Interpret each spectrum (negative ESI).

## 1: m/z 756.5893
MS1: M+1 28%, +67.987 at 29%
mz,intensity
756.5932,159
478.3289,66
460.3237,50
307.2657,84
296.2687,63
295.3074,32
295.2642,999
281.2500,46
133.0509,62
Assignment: Likely formula C43H84NO7P ([M-H]-, ion C43H83NO7P-). Likely class: Glycerophospholipids. (p = 0.97). It comes off at 1035 s. CE 30.
Peak formulas, by exact mass: 756.5932 = precursor; 478.3289 = C24H49NO6P-; 295.2642 = C19H35O2-; 133.0509 = C5H9O4-

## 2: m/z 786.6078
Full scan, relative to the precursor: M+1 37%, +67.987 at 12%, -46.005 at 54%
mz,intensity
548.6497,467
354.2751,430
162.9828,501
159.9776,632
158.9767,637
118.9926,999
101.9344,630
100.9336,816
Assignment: Unknown. It comes off at 1034 s. CE 30.

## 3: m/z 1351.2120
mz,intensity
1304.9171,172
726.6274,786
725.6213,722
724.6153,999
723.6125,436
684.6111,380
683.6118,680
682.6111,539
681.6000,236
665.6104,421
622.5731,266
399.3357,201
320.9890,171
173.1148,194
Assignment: No annotation. It comes off at 1035 s. CE 30.

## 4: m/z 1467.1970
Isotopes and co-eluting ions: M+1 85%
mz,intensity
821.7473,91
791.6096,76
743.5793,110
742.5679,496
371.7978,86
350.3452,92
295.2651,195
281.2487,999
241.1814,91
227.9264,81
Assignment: Unknown. It comes off at 1034 s. CE 30.

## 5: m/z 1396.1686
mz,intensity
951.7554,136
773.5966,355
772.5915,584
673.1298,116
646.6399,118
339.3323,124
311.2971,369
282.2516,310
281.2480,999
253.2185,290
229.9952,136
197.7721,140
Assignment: Unassigned. It comes off at 1034 s. CE 30.

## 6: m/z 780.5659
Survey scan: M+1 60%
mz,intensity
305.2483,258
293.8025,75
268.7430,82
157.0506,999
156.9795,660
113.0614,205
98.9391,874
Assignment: No annotation. It comes off at 1035 s. CE 30.

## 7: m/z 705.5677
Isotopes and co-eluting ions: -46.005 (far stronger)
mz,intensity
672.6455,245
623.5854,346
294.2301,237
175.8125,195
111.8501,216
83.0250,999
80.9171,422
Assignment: Unknown. It comes off at 1035 s. CE 30.

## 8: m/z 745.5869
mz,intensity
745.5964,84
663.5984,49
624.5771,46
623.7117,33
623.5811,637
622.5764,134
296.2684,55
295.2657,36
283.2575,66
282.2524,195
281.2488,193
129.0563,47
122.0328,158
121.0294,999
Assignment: No confident match or formula. It comes off at 1034 s. CE 30.

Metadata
Source: Caenorhabditis elegans
Acquired on: Thermo Orbitrap ID-X Tribrid
Time: day 1 adult
Medium: NGM plates with OP50, 51 mM NaCl
Method: negative mode lipidomics, C18
Material: whole worms (day 1 adults)
Genotype: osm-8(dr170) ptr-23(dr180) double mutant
Run details: sample source: C.Elegans tissue
Study: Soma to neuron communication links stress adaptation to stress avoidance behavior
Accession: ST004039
